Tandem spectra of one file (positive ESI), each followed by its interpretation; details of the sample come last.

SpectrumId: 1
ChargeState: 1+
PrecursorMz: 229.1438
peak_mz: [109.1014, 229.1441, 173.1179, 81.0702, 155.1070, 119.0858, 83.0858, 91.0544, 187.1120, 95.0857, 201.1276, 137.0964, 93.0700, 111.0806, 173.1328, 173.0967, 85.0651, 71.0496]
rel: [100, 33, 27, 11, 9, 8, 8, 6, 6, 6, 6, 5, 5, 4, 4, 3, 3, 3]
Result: Ion C12H21O4+, likely [M+H]+ of C12H20O4; structure open. Estimated probability 0.91. Observed at 570 s.
Peaks:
- 81.0702 C6H9+
- 83.0858 C6H11+
- 91.0544 C7H7+
- 93.0700 C7H9+
- 95.0857 C7H11+
- 109.1014 C8H13+
- 111.0806 C7H11O+
- 119.0858 C9H11+
- 137.0964 C9H13O+ (C3H8O3 lost)
- 155.1070 C9H15O2+ (C3H6O2 lost)
- 173.1179 C9H17O3+ (C3H4O lost)
- 229.1441 C12H21O4+ precursor

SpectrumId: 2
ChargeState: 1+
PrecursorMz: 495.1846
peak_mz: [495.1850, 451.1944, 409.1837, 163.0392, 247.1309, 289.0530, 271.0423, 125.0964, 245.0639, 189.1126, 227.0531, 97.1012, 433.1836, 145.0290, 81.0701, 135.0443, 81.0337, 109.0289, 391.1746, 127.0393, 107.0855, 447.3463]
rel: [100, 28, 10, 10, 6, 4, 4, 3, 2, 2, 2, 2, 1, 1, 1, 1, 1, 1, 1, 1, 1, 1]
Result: Ion C22H32NaO11+, likely [M+Na]+ of C22H32O11; structure open. Estimated probability 0.98. Observed at 543 s.
Peaks:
- 81.0701 C6H9+
- 97.1012 C7H13+
- 125.0964 C8H13O+
- 135.0443 C8H7O2+
- 145.0290 C9H5O2+
- 163.0392 C9H7O3+
- 189.1126 C9H17O4+
- 227.0531 C8H12NaO6+
- 245.0639 C8H14NaO7+
- 247.1309 C13H20NaO3+
- 271.0423 C9H12NaO8+
- 289.0530 C9H14NaO9+
- 409.1837 C19H30NaO8+ (C3H2O3 lost)
- 433.1836 C21H30NaO8+ (CH2O3 lost)
- 451.1944 C21H32NaO9+ (CO2 lost)
- 495.1850 C22H32NaO11+ precursor

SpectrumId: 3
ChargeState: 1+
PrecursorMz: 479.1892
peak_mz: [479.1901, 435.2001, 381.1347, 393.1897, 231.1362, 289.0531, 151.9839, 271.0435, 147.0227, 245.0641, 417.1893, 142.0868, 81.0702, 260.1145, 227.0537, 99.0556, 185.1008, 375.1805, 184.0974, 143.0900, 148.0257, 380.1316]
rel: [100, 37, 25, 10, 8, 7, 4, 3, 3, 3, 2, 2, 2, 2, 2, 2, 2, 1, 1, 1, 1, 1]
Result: Ion C22H32NaO10+, likely [M+Na]+ of C22H32O10; structure open. Estimated probability 0.98. Observed at 581 s.
Ranked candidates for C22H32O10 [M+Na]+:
- CC1=CC(=O)CC(C)(C)C1C=CC(C)OC1OC(COC(=O)CC(=O)O)C(O)C(O)C1O (in silico): 12%
- CC(=O)C=CC1=C(C)CC(OC2OC(COC(=O)CC(=O)O)C(O)C(O)C2O)CC1(C)C (in silico): 3%
- other: 85%
Peaks:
- 81.0702 C6H9+
- 227.0537 C8H12NaO6+
- 231.1362 C13H20NaO2+
- 245.0641 C8H14NaO7+
- 271.0435 C9H12NaO8+
- 289.0531 C9H14NaO9+
- 375.1805 C21H27O6+
- 393.1897 C19H30NaO7+ (C3H2O3 lost)
- 417.1893 C21H30NaO7+ (CH2O3 lost)
- 435.2001 C21H32NaO8+ (CO2 lost)
- 479.1901 C22H32NaO10+ precursor

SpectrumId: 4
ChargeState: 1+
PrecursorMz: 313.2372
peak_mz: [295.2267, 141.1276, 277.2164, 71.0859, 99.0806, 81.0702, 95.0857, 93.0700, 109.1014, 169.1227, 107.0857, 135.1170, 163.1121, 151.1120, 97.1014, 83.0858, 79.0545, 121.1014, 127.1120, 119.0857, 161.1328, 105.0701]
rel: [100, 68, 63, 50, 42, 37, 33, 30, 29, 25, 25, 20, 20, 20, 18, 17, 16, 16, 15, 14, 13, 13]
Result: Level 3: related to FA 18:2;O, with +O (+15.9949 Da). (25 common, 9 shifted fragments) Formula C18H32O4, [M+H]+. The formula is firmer than the structure. Observed at 572 s.
Peaks:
- 71.0859 C5H11+
- 79.0545 C6H7+
- 81.0702 C6H9+
- 83.0858 C6H11+
- 93.0700 C7H9+
- 95.0857 C7H11+
- 97.1014 C7H13+
- 99.0806 C6H11O+
- 105.0701 C8H9+
- 107.0857 C8H11+
- 109.1014 C8H13+
- 119.0857 C9H11+
- 121.1014 C9H13+
- 127.1120 C8H15O+
- 135.1170 C10H15+
- 151.1120 C10H15O+
- 161.1328 C12H17+
- 163.1121 C11H15O+
- 169.1227 C10H17O2+
- 277.2164 C18H29O2+ (2 H2O lost)
- 295.2267 C18H31O3+ (H2O lost)

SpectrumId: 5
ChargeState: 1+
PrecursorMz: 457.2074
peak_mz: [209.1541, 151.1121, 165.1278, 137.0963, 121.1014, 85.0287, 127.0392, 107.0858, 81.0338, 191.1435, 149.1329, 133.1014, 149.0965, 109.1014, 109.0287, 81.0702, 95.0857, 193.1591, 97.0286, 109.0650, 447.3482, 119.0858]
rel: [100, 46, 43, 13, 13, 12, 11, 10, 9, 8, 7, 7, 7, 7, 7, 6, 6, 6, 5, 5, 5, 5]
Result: Ion C22H33O10+, likely [M+H]+ of C22H32O10; structure open. Estimated probability 0.94. Observed at 574 s.
Ranked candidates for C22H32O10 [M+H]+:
- CC1=CC(=O)CC(C)(C)C1C=CC(C)OC1OC(COC(=O)CC(=O)O)C(O)C(O)C1O (in silico): 15%
- other: 85%
Peaks:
- 81.0338 C5H5O+
- 81.0702 C6H9+
- 85.0287 C4H5O2+
- 95.0857 C7H11+
- 97.0286 C5H5O2+
- 107.0858 C8H11+
- 109.0287 C6H5O2+
- 109.0650 C7H9O+
- 109.1014 C8H13+
- 119.0858 C9H11+
- 121.1014 C9H13+
- 127.0392 C6H7O3+
- 133.1014 C10H13+
- 137.0963 C9H13O+
- 149.0965 C10H13O+
- 149.1329 C11H17+
- 151.1121 C10H15O+
- 165.1278 C11H17O+
- 191.1435 C13H19O+
- 193.1591 C13H21O+
- 209.1541 C13H21O2+

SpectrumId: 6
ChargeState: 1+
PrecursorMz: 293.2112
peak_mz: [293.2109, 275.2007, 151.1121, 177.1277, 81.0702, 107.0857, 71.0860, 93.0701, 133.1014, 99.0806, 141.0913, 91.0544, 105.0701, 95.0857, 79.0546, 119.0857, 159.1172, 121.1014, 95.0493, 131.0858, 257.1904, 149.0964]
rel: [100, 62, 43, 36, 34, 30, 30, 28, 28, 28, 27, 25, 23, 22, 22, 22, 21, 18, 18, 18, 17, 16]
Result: Ion formula C18H29O3+; adduct and structure open. Estimated probability 1.00. Observed at 567 s.
Peaks:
- 71.0860 C5H11+
- 79.0546 C6H7+
- 81.0702 C6H9+
- 91.0544 C7H7+
- 93.0701 C7H9+
- 95.0493 C6H7O+
- 95.0857 C7H11+
- 99.0806 C6H11O+
- 105.0701 C8H9+
- 107.0857 C8H11+
- 119.0857 C9H11+
- 121.1014 C9H13+
- 131.0858 C10H11+
- 133.1014 C10H13+
- 141.0913 C8H13O2+
- 149.0964 C10H13O+
- 151.1121 C10H15O+
- 159.1172 C12H15+
- 177.1277 C12H17O+
- 257.1904 C18H25O+ (2 H2O lost)
- 275.2007 C18H27O2+ (H2O lost)
- 293.2109 C18H29O3+ precursor

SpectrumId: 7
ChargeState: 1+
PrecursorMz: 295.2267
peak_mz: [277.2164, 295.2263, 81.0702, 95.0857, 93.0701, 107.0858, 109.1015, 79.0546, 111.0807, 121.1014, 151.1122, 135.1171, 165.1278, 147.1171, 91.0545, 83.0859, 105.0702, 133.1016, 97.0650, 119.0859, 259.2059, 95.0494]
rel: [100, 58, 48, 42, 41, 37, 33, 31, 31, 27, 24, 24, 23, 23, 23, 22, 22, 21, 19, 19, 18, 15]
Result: Ion formula C18H31O3+; adduct and structure open. Estimated probability 1.00. Observed at 556 s.
Peaks:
- 79.0546 C6H7+
- 81.0702 C6H9+
- 83.0859 C6H11+
- 91.0545 C7H7+
- 93.0701 C7H9+
- 95.0494 C6H7O+
- 95.0857 C7H11+
- 97.0650 C6H9O+
- 105.0702 C8H9+
- 107.0858 C8H11+
- 109.1015 C8H13+
- 111.0807 C7H11O+
- 119.0859 C9H11+
- 121.1014 C9H13+
- 133.1016 C10H13+
- 135.1171 C10H15+
- 147.1171 C11H15+
- 151.1122 C10H15O+
- 165.1278 C11H17O+
- 259.2059 C18H27O+ (2 H2O lost)
- 277.2164 C18H29O2+ (H2O lost)
- 295.2263 C18H31O3+ precursor

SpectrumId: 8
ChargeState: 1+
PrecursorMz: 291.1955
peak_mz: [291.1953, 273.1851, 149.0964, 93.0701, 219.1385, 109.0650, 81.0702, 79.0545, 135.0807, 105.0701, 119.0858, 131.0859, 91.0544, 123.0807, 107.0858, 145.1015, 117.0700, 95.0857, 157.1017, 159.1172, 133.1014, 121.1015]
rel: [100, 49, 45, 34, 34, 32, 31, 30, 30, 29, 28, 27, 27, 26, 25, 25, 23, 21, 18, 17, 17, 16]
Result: Ion formula C18H27O3+; adduct and structure open. Estimated probability 1.00. Observed at 557 s.
Peaks:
- 79.0545 C6H7+
- 81.0702 C6H9+
- 91.0544 C7H7+
- 93.0701 C7H9+
- 95.0857 C7H11+
- 105.0701 C8H9+
- 107.0858 C8H11+
- 109.0650 C7H9O+
- 117.0700 C9H9+
- 119.0858 C9H11+
- 121.1015 C9H13+
- 123.0807 C8H11O+
- 131.0859 C10H11+
- 133.1014 C10H13+
- 135.0807 C9H11O+
- 145.1015 C11H13+
- 149.0964 C10H13O+
- 157.1017 C12H13+
- 159.1172 C12H15+
- 219.1385 C14H19O2+ (C4H8O lost)
- 273.1851 C18H25O2+ (H2O lost)
- 291.1953 C18H27O3+ precursor

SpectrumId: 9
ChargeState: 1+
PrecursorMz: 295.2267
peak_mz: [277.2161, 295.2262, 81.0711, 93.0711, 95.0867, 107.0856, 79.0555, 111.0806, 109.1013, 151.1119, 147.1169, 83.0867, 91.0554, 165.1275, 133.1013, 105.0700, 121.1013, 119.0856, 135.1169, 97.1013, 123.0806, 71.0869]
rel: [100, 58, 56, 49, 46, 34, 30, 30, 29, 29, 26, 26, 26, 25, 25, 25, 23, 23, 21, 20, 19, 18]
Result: Ion formula C18H31O3+; adduct and structure open. Estimated probability 1.00. Observed at 592 s.
Peaks:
- 97.1013 C7H13+
- 105.0700 C8H9+
- 107.0856 C8H11+
- 109.1013 C8H13+
- 111.0806 C7H11O+
- 119.0856 C9H11+
- 121.1013 C9H13+
- 123.0806 C8H11O+
- 133.1013 C10H13+
- 135.1169 C10H15+
- 147.1169 C11H15+
- 151.1119 C10H15O+
- 165.1275 C11H17O+
- 277.2161 C18H29O2+ (H2O lost)
- 295.2262 C18H31O3+ precursor

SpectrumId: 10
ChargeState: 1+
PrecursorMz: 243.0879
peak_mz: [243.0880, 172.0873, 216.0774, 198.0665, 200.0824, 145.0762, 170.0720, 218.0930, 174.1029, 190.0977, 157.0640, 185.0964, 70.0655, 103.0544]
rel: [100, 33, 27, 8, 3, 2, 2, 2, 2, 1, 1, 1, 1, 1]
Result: Neutral formula C12H10N4O2 ([M+H]+); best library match lumichrome, SMILES Cc1cc2nc3nc(O)nc(O)c3nc2cc1C. Class: Organoheterocyclic compounds / Pteridines and derivatives. Observed at 545 s.
Peaks:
- 103.0544 C8H7+
- 145.0762 C9H9N2+ (C3H2N2O2 lost)
- 170.0720 C10H8N3+ (C2H3NO2 lost)
- 172.0873 C10H10N3+ (C2HNO2 lost)
- 198.0665 C11H8N3O+ (CH3NO lost)
- 200.0824 C11H10N3O+ (HNCO lost)
- 216.0774 C11H10N3O2+ (HCN lost)
- 243.0880 C12H11N4O2+ precursor

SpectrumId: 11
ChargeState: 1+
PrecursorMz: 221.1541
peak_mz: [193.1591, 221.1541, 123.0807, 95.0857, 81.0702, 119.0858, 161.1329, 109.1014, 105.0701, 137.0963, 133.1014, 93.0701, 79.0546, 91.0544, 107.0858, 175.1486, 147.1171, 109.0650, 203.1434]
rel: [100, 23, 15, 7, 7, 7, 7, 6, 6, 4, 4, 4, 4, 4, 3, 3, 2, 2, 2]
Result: Ion formula C14H21O2+; adduct and structure open. Estimated probability 1.00. Observed at 566 s.
Peaks:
- 79.0546 C6H7+
- 81.0702 C6H9+
- 93.0701 C7H9+
- 95.0857 C7H11+
- 105.0701 C8H9+
- 109.1014 C8H13+
- 119.0858 C9H11+
- 123.0807 C8H11O+ (C6H10O lost)
- 133.1014 C10H13+ (C4H8O2 lost)
- 137.0963 C9H13O+ (C5H8O lost)
- 161.1329 C12H17+ (C2H4O2 lost)
- 193.1591 C13H21O+ (CO lost)
- 221.1541 C14H21O2+ precursor

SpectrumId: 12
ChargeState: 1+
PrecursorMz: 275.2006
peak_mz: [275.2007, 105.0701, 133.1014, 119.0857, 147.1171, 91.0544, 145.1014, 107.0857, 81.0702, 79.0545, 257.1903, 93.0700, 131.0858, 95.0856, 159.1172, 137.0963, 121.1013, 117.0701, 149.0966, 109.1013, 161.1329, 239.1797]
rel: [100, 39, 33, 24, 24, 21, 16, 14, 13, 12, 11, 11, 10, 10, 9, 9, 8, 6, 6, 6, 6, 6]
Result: Ion formula C18H27O2+; adduct and structure open. Class: Fatty Acyls. Estimated probability 1.00. Observed at 579 s.
Peaks:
- 79.0545 C6H7+
- 81.0702 C6H9+
- 91.0544 C7H7+
- 93.0700 C7H9+
- 95.0856 C7H11+
- 105.0701 C8H9+
- 107.0857 C8H11+
- 109.1013 C8H13+
- 117.0701 C9H9+
- 119.0857 C9H11+
- 121.1013 C9H13+
- 131.0858 C10H11+
- 133.1014 C10H13+
- 137.0963 C9H13O+
- 145.1014 C11H13+
- 147.1171 C11H15+
- 149.0966 C10H13O+
- 159.1172 C12H15+
- 161.1329 C12H17+
- 239.1797 C18H23+ (2 H2O lost)
- 257.1903 C18H25O+ (H2O lost)
- 275.2007 C18H27O2+ precursor

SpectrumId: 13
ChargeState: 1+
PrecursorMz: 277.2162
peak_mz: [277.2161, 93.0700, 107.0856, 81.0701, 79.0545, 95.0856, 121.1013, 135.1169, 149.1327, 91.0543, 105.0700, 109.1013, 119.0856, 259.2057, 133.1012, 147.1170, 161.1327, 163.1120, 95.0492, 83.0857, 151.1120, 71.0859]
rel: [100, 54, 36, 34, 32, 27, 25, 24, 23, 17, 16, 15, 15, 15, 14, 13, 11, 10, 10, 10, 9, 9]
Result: Ion formula C18H29O2+; adduct and structure open. Estimated probability 1.00. Observed at 592 s.
Peaks:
- 71.0859 C5H11+
- 79.0545 C6H7+
- 81.0701 C6H9+
- 83.0857 C6H11+
- 91.0543 C7H7+
- 93.0700 C7H9+
- 95.0492 C6H7O+
- 95.0856 C7H11+
- 105.0700 C8H9+
- 107.0856 C8H11+
- 109.1013 C8H13+
- 119.0856 C9H11+
- 121.1013 C9H13+
- 133.1012 C10H13+
- 135.1169 C10H15+
- 147.1170 C11H15+
- 149.1327 C11H17+
- 151.1120 C10H15O+
- 161.1327 C12H17+
- 163.1120 C11H15O+
- 259.2057 C18H27O+ (H2O lost)
- 277.2161 C18H29O2+ precursor

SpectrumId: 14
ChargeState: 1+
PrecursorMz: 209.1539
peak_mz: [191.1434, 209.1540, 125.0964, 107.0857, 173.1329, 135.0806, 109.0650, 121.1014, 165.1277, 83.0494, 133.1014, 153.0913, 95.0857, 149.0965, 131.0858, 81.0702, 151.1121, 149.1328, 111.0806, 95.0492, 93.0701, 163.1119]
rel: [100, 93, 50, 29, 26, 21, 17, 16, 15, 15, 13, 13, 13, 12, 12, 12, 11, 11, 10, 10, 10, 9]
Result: Ion formula C13H21O2+; adduct and structure open. Estimated probability 1.00. Observed at 586 s.
Peaks:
- 81.0702 C6H9+
- 83.0494 C5H7O+
- 93.0701 C7H9+
- 95.0492 C6H7O+
- 95.0857 C7H11+
- 107.0857 C8H11+
- 109.0650 C7H9O+
- 111.0806 C7H11O+ (C6H10O lost)
- 121.1014 C9H13+ (C4H8O2 lost)
- 125.0964 C8H13O+ (C5H8O lost)
- 131.0858 C10H11+ (C3H10O2 lost)
- 133.1014 C10H13+ (C3H8O2 lost)
- 135.0806 C9H11O+ (C4H10O lost)
- 149.0965 C10H13O+ (C3H8O lost)
- 149.1328 C11H17+ (C2H4O2 lost)
- 151.1121 C10H15O+ (C3H6O lost)
- 153.0913 C9H13O2+ (C4H8 lost)
- 163.1119 C11H15O+ (C2H6O lost)
- 165.1277 C11H17O+ (C2H4O lost)
- 173.1329 C13H17+ (2 H2O lost)
- 191.1434 C13H19O+ (H2O lost)
- 209.1540 C13H21O2+ precursor

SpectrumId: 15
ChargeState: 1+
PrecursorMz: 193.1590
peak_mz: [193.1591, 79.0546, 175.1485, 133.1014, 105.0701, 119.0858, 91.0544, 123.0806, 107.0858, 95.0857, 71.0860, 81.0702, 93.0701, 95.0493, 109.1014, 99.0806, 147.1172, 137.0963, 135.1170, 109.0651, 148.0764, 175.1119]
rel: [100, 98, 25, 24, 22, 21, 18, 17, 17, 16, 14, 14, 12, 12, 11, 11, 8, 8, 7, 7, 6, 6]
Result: Ion formula C13H21O+; adduct and structure open. Estimated probability 1.00. Possibly an in-source product of scan 11. Observed at 566 s.
Peaks:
- 71.0860 C5H11+
- 79.0546 C6H7+
- 81.0702 C6H9+
- 91.0544 C7H7+
- 93.0701 C7H9+
- 95.0493 C6H7O+ (C7H14 lost)
- 95.0857 C7H11+ (C6H10O lost)
- 99.0806 C6H11O+ (C7H10 lost)
- 105.0701 C8H9+ (C5H12O lost)
- 107.0858 C8H11+ (C5H10O lost)
- 109.0651 C7H9O+ (C6H12 lost)
- 109.1014 C8H13+ (C5H8O lost)
- 119.0858 C9H11+ (C4H10O lost)
- 123.0806 C8H11O+ (C5H10 lost)
- 133.1014 C10H13+ (C3H8O lost)
- 135.1170 C10H15+ (C3H6O lost)
- 137.0963 C9H13O+ (C4H8 lost)
- 147.1172 C11H15+ (C2H6O lost)
- 175.1485 C13H19+ (H2O lost)
- 193.1591 C13H21O+ precursor

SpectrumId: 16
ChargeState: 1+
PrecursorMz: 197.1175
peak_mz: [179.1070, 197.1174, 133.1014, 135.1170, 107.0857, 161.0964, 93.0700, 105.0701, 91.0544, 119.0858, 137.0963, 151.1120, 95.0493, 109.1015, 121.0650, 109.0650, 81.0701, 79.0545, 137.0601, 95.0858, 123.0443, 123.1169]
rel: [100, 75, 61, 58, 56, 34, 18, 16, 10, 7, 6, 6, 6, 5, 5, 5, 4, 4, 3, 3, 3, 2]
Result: Neutral formula C11H16O3 ([M+H]+); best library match Loliolide, SMILES CC1(C)CC(O)CC2(C)OC(=O)C=C12. Belongs to Benzofurans. Observed at 543 s.
Peaks:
- 79.0545 C6H7+
- 81.0701 C6H9+
- 91.0544 C7H7+
- 93.0700 C7H9+
- 95.0493 C6H7O+
- 95.0858 C7H11+
- 105.0701 C8H9+ (C3H8O3 lost)
- 107.0857 C8H11+ (C3H6O3 lost)
- 109.0650 C7H9O+ (C4H8O2 lost)
- 109.1015 C8H13+ (C3H4O3 lost)
- 119.0858 C9H11+ (C2H6O3 lost)
- 121.0650 C8H9O+ (C3H8O2 lost)
- 123.0443 C7H7O2+ (C4H10O lost)
- 123.1169 C9H15+ (C2H2O3 lost)
- 133.1014 C10H13+ (CH2O2 + H2O lost)
- 135.1170 C10H15+ (CH2O3 lost)
- 137.0601 C8H9O2+ (C3H8O lost)
- 137.0963 C9H13O+ (C2H4O2 lost)
- 151.1120 C10H15O+ (CH2O2 lost)
- 161.0964 C11H13O+ (2 H2O lost)
- 179.1070 C11H15O2+ (H2O lost)
- 197.1174 C11H17O3+ precursor

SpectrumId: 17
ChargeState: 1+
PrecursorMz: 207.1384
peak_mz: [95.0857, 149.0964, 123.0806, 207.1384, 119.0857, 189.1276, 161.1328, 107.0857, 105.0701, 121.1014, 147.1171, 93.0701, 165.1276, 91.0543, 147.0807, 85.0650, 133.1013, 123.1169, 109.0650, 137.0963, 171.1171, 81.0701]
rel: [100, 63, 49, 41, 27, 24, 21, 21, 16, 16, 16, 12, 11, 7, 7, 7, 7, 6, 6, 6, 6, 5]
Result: Ion formula C13H19O2+; adduct and structure open. Possibly formed in the source. Estimated probability 1.00. Observed at 542 s.
Peaks:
- 81.0701 C6H9+
- 85.0650 C5H9O+
- 91.0543 C7H7+
- 93.0701 C7H9+
- 95.0857 C7H11+
- 105.0701 C8H9+
- 107.0857 C8H11+
- 109.0650 C7H9O+ (C6H10O lost)
- 119.0857 C9H11+ (C4H8O2 lost)
- 121.1014 C9H13+ (C4H6O2 lost)
- 123.0806 C8H11O+ (C5H8O lost)
- 123.1169 C9H15+ (C4H4O2 lost)
- 133.1013 C10H13+ (C3H6O2 lost)
- 137.0963 C9H13O+ (C4H6O lost)
- 147.0807 C10H11O+ (C3H8O lost)
- 147.1171 C11H15+ (C2H4O2 lost)
- 149.0964 C10H13O+ (C3H6O lost)
- 161.1328 C12H17+ (CH2O2 lost)
- 165.1276 C11H17O+ (C2H2O lost)
- 171.1171 C13H15+ (2 H2O lost)
- 189.1276 C13H17O+ (H2O lost)
- 207.1384 C13H19O2+ precursor

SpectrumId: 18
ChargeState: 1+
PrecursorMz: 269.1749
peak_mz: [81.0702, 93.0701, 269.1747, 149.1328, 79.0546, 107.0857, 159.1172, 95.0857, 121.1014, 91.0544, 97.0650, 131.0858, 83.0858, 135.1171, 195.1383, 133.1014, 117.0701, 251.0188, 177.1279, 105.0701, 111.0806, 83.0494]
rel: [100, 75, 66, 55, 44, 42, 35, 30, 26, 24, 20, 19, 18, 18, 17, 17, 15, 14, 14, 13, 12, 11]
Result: Ion formula C15H25O4+; adduct and structure open. Estimated probability 1.00. Observed at 571 s.
Peaks:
- 79.0546 C6H7+
- 81.0702 C6H9+
- 83.0494 C5H7O+
- 83.0858 C6H11+
- 91.0544 C7H7+
- 93.0701 C7H9+
- 95.0857 C7H11+
- 97.0650 C6H9O+
- 105.0701 C8H9+
- 107.0857 C8H11+
- 111.0806 C7H11O+
- 117.0701 C9H9+
- 121.1014 C9H13+
- 131.0858 C10H11+
- 133.1014 C10H13+
- 135.1171 C10H15+
- 149.1328 C11H17+
- 159.1172 C12H15+
- 177.1279 C12H17O+ (C3H8O3 lost)
- 195.1383 C12H19O2+ (C3H6O2 lost)
- 269.1747 C15H25O4+ precursor

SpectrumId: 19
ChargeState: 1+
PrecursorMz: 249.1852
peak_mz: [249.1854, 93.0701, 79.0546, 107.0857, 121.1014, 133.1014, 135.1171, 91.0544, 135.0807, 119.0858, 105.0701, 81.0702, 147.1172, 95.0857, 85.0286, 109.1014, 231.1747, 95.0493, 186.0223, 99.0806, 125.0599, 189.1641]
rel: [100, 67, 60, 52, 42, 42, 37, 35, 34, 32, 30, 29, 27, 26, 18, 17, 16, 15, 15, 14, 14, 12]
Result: Ion formula C16H25O2+; adduct and structure open. Estimated probability 1.00. Observed at 591 s.
Peaks:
- 79.0546 C6H7+
- 81.0702 C6H9+
- 85.0286 C4H5O2+
- 91.0544 C7H7+
- 93.0701 C7H9+
- 95.0493 C6H7O+
- 95.0857 C7H11+
- 99.0806 C6H11O+
- 105.0701 C8H9+
- 107.0857 C8H11+
- 109.1014 C8H13+
- 119.0858 C9H11+
- 121.1014 C9H13+
- 125.0599 C7H9O2+
- 133.1014 C10H13+
- 135.0807 C9H11O+
- 135.1171 C10H15+
- 147.1172 C11H15+
- 189.1641 C14H21+ (C2H4O2 lost)
- 231.1747 C16H23O+ (H2O lost)
- 249.1854 C16H25O2+ precursor

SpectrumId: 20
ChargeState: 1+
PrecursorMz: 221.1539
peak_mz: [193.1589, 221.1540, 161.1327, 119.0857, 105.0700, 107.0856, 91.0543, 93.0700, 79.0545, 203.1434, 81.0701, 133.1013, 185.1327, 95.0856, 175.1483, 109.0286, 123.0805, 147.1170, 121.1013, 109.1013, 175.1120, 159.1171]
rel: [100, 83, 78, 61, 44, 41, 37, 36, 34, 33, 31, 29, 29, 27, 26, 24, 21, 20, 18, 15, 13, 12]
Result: Ion formula C14H21O2+; adduct and structure open. Estimated probability 1.00. Observed at 594 s.
Peaks:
- 79.0545 C6H7+
- 81.0701 C6H9+
- 91.0543 C7H7+
- 93.0700 C7H9+
- 95.0856 C7H11+
- 105.0700 C8H9+
- 107.0856 C8H11+
- 109.0286 C6H5O2+
- 109.1013 C8H13+
- 119.0857 C9H11+
- 121.1013 C9H13+
- 123.0805 C8H11O+ (C6H10O lost)
- 133.1013 C10H13+ (C4H8O2 lost)
- 147.1170 C11H15+ (C3H6O2 lost)
- 159.1171 C12H15+ (C2H6O2 lost)
- 161.1327 C12H17+ (C2H4O2 lost)
- 175.1120 C12H15O+ (C2H6O lost)
- 175.1483 C13H19+ (CH2O2 lost)
- 185.1327 C14H17+ (2 H2O lost)
- 193.1589 C13H21O+ (CO lost)
- 203.1434 C14H19O+ (H2O lost)
- 221.1540 C14H21O2+ precursor

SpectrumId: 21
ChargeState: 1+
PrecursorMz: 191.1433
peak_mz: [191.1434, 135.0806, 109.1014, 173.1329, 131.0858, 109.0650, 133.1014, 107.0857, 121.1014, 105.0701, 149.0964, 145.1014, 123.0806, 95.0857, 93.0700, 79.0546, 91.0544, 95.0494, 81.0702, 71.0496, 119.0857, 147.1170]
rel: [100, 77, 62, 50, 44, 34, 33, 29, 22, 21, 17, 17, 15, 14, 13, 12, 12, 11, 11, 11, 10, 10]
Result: Ion formula C13H19O+; adduct and structure open. Estimated probability 1.00. Observed at 578 s.
Peaks:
- 71.0496 C4H7O+
- 79.0546 C6H7+
- 81.0702 C6H9+
- 91.0544 C7H7+
- 93.0700 C7H9+ (C6H10O lost)
- 95.0494 C6H7O+ (C7H12 lost)
- 95.0857 C7H11+ (C6H8O lost)
- 105.0701 C8H9+ (C5H10O lost)
- 107.0857 C8H11+ (C5H8O lost)
- 109.0650 C7H9O+ (C6H10 lost)
- 109.1014 C8H13+ (C5H6O lost)
- 119.0857 C9H11+ (C4H8O lost)
- 121.1014 C9H13+ (C4H6O lost)
- 123.0806 C8H11O+ (C5H8 lost)
- 131.0858 C10H11+ (C3H8O lost)
- 133.1014 C10H13+ (C3H6O lost)
- 135.0806 C9H11O+ (C4H8 lost)
- 145.1014 C11H13+ (C2H6O lost)
- 147.1170 C11H15+ (C2H4O lost)
- 149.0964 C10H13O+ (C3H6 lost)
- 173.1329 C13H17+ (H2O lost)
- 191.1434 C13H19O+ precursor

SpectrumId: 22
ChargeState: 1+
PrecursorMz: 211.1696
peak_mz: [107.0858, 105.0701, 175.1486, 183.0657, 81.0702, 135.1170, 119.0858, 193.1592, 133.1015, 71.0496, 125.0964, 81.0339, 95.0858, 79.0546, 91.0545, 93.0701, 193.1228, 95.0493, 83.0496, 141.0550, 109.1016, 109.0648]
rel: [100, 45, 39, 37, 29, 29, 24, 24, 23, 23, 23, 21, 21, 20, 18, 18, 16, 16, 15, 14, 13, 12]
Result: Ion C13H23O2+, likely [M+H]+ of C13H22O2; structure open. Estimated probability 0.88. Observed at 560 s.
Ranked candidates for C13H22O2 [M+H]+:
- CC(=O)CCC=C(C)CCC(=O)C(C)C (in silico): 9%
- C=C1CCC(O)C(C)(C)C1CCC(C)=O: 7%
- 4-(4-hydroxy-2,6,6-trimethylcyclohexen-1-yl)butan-2-one, CC(=O)CCC1=C(C)CC(O)CC1(C)C: 4%
- other: 80%
Peaks:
- 71.0496 C4H7O+
- 79.0546 C6H7+
- 81.0339 C5H5O+
- 81.0702 C6H9+
- 83.0496 C5H7O+
- 91.0545 C7H7+
- 93.0701 C7H9+
- 95.0493 C6H7O+
- 95.0858 C7H11+
- 105.0701 C8H9+
- 107.0858 C8H11+
- 109.0648 C7H9O+
- 109.1016 C8H13+
- 125.0964 C8H13O+ (C5H10O lost)
- 133.1015 C10H13+ (C3H10O2 lost)
- 135.1170 C10H15+ (C3H8O2 lost)
- 175.1486 C13H19+ (2 H2O lost)
- 193.1592 C13H21O+ (H2O lost)

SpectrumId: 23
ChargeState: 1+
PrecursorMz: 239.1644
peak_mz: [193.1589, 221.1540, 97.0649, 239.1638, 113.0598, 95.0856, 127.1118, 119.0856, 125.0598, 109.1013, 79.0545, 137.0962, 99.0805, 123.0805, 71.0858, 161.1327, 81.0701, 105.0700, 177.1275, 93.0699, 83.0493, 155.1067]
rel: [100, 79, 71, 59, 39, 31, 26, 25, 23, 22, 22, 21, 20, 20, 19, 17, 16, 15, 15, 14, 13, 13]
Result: Ion formula C14H23O3+; adduct and structure open. Estimated probability 1.00. Observed at 594 s.
Peaks:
- 71.0858 C5H11+
- 79.0545 C6H7+
- 81.0701 C6H9+
- 83.0493 C5H7O+
- 93.0699 C7H9+
- 95.0856 C7H11+
- 97.0649 C6H9O+
- 99.0805 C6H11O+
- 105.0700 C8H9+
- 109.1013 C8H13+
- 113.0598 C6H9O2+
- 119.0856 C9H11+
- 123.0805 C8H11O+
- 125.0598 C7H9O2+
- 127.1118 C8H15O+
- 137.0962 C9H13O+
- 155.1067 C9H15O2+ (C5H8O lost)
- 161.1327 C12H17+ (C2H6O3 lost)
- 177.1275 C12H17O+ (C2H6O2 lost)
- 193.1589 C13H21O+ (CH2O2 lost)
- 221.1540 C14H21O2+ (H2O lost)
- 239.1638 C14H23O3+ precursor

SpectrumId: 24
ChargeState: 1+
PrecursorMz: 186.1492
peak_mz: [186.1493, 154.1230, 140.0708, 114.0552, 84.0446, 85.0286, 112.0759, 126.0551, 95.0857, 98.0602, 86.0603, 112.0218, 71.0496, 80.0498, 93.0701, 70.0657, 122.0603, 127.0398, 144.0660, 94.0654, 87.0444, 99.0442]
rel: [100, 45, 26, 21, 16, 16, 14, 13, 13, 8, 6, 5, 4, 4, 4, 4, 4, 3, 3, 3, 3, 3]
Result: Ion formula C10H20NO2+; adduct and structure open. Estimated probability 0.96. Observed at 548 s.
Peaks:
- 70.0657 C4H8N+
- 71.0496 C4H7O+
- 80.0498 C5H6N+
- 84.0446 C4H6NO+
- 85.0286 C4H5O2+
- 86.0603 C4H8NO+
- 87.0444 C4H7O2+ (C6H13N lost)
- 93.0701 C7H9+ (C3H11NO2 lost)
- 94.0654 C6H8N+ (C4H12O2 lost)
- 95.0857 C7H11+ (C3H9NO2 lost)
- 98.0602 C5H8NO+ (C5H12O lost)
- 99.0442 C5H7O2+ (C5H13N lost)
- 112.0759 C6H10NO+ (C4H10O lost)
- 114.0552 C5H8NO2+ (C5H12 lost)
- 154.1230 C9H16NO+ (CH4O lost)
- 186.1493 C10H20NO2+ precursor

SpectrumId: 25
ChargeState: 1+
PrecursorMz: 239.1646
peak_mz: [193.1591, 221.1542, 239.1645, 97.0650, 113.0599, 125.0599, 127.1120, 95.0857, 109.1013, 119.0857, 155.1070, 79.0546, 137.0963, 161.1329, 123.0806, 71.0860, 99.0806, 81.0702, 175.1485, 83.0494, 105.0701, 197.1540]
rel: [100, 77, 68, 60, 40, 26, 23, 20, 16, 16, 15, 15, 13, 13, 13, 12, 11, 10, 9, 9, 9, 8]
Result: Ion formula C14H23O3+; adduct and structure open. Estimated probability 1.00. Observed at 565 s.
Peaks:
- 71.0860 C5H11+
- 79.0546 C6H7+
- 81.0702 C6H9+
- 83.0494 C5H7O+
- 95.0857 C7H11+
- 97.0650 C6H9O+
- 99.0806 C6H11O+
- 105.0701 C8H9+
- 109.1013 C8H13+
- 113.0599 C6H9O2+
- 119.0857 C9H11+
- 123.0806 C8H11O+
- 125.0599 C7H9O2+
- 127.1120 C8H15O+
- 137.0963 C9H13O+
- 155.1070 C9H15O2+ (C5H8O lost)
- 161.1329 C12H17+ (C2H6O3 lost)
- 175.1485 C13H19+ (CH2O2 + H2O lost)
- 193.1591 C13H21O+ (CH2O2 lost)
- 197.1540 C12H21O2+ (C2H2O lost)
- 221.1542 C14H21O2+ (H2O lost)
- 239.1645 C14H23O3+ precursor

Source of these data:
Source: Solanum lycopersicum
Mass spectrometer: Q Exactive
Extract: methanol-water (1:1)
Material: Seed
Method: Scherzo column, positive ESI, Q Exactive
Study: Tomato Endophyte Positive Mode
Tags: Tomato, Endophyte
